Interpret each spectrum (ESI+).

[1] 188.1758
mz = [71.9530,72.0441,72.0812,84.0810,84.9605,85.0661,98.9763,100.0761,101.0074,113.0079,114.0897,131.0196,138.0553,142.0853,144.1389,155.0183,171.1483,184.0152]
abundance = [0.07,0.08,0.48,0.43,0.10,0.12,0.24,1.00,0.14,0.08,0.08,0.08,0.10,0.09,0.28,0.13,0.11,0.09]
ann = ["","C3H6NO+ loss of C6H16N2","C4H10N+ loss of C5H12N2O","C5H10N+ loss of C4H12N2O","","C5H9O+ loss of C4H13N3","","C5H10NO+ loss of C4H12N2","","","C6H12NO+ loss of C3H10N2","","","","C8H18NO+ loss of CH4N2","","C9H19N2O+ loss of NH3",""]
Call: C9H22N3O+; most likely C9H21N3O as [M+H]+. No structure assigned. Elutes at 0.2 min.
Candidates for C9H21N3O [M+H]+, with the chance of each: N1-Acetylspermidine, CC(=O)NCCCNCCCCN 0.38; N8-Acetylspermidine, CC(=O)NCCCCNCCCN 0.04; not listed 0.58

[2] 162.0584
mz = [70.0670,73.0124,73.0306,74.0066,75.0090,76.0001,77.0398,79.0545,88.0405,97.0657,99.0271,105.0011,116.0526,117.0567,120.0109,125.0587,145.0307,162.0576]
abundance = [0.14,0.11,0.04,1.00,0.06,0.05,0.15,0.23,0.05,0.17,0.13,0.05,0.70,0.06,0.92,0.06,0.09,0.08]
ann = ["","","","C2H4NS+ loss of C4H8O2","","","C6H5+ loss of H7NO2S","C6H7+ loss of H5NO2S","C3H6NO2+ loss of C3H6S","C6H9O+ loss of H3NOS","C5H7S+ loss of CH5NO2","C3H5O2S+ loss of C3H7N","C5H10NS+ loss of CH2O2","","C3H6NO2S+ loss of C3H6","","C6H9O2S+ loss of NH3","precursor"]
Call: C6H12NO2S+; most likely C6H11NO2S as [M+H]+. No structure assigned. Class: Carboxylic acids and derivatives. Elutes at 0.3 min.
Candidates for C6H11NO2S [M+H]+, with the chance of each: S-allyl-L-cysteine, C=CCSCC(N)C(=O)O 0.37; not listed 0.63

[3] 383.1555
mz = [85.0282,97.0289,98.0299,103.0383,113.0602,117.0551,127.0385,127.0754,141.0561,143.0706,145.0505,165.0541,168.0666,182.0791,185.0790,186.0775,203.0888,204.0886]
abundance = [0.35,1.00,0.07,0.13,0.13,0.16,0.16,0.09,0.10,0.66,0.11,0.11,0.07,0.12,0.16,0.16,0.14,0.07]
ann = ["C4H5O2+","C5H5O2+","","C4H7O3+","C6H9O2+","C5H9O3+","C6H7O3+","C7H11O2+","C7H9O3+","C7H11O3+","C6H9O4+","C9H9O3+","","","C9H13O4+ loss of C6H14O7","","",""]
Call: Composition C15H27O11+; not identified further. Elutes at 0.3 min.

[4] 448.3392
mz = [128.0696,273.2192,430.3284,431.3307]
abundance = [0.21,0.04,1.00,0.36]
ann = ["C6H10NO2+","C19H29O+ loss of C8H17NO3","C27H44NO3+ loss of H2O",""]
Call: Composition C27H46NO4+; not identified further. Class: Steroids and steroid derivatives. Elutes at 4.7 min.

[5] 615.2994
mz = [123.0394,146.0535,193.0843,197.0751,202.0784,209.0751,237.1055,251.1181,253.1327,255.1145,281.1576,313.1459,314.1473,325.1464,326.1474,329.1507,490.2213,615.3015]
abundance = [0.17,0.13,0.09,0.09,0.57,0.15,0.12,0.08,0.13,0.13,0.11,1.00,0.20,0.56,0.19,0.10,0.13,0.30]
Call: Unassigned. Elutes at 5.8 min.

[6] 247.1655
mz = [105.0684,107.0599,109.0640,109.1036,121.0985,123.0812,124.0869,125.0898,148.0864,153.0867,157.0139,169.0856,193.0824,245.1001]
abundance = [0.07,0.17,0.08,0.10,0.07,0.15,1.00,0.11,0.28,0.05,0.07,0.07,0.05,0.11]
ann = ["C8H9+ loss of C4H10N6","C6H7N2+ loss of C6H12N4","","","","","C6H10N3+ loss of C6H9N3","","C8H10N3+ loss of C4H9N3","","","","",""]
Call: Composition C12H19N6+; not identified further. Elutes at 8.9 min.

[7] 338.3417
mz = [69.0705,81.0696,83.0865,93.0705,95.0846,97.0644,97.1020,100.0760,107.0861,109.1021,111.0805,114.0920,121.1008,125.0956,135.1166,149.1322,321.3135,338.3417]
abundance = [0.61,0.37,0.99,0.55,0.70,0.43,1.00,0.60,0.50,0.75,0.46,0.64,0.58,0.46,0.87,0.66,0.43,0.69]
ann = ["C5H9+","C6H9+","C6H11+","C7H9+","C7H11+","C6H9O+","C7H13+","C5H10NO+","C8H11+","C8H13+","C7H11O+","C6H12NO+","C9H13+","C8H13O+","C10H15+","C11H17+ loss of C11H27NO","C22H41O+ loss of NH3","precursor"]
Call: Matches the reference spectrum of FA 22:1 amide: C22H43NO, ion [M+H]+. Elutes at 9.6 min.

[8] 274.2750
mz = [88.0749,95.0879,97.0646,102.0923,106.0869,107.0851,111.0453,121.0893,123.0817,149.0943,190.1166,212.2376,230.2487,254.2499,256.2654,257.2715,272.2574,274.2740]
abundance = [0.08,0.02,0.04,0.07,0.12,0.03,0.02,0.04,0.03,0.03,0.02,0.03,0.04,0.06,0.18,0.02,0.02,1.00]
ann = ["C4H10NO+ loss of C12H26O","","C6H9O+ loss of C10H27NO","C5H12NO+ loss of C11H24O","C4H12NO2+ loss of C12H24","C8H11+ loss of C8H25NO2","","","","","","C14H30N+ loss of C2H6O2","C14H32NO+ loss of C2H4O","","C16H34NO+ loss of H2O","","","precursor"]
Call: Composition C16H36NO2+; not identified further. Elutes at 13.2 min.
Candidates, with the chance of each: Lauryldiethanolamine, CCCCCCCCCCCCN(CCO)CCO as [M+H]+ 0.48; Palmitic acid, CCCCCCCCCCCCCCCC(=O)O as [M+NH4]+ 0.14; not listed 0.38

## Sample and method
Organism: Homo sapiens
Mass spectrometer: maXis
Study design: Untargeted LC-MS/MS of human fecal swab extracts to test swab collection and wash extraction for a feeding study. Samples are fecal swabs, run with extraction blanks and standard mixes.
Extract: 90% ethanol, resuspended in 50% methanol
Method: C18 RP-UHPLC, positive ESI, Bruker maXis Impact HD
Material: feces (swab extract)
Data set: feeding study
MassIVE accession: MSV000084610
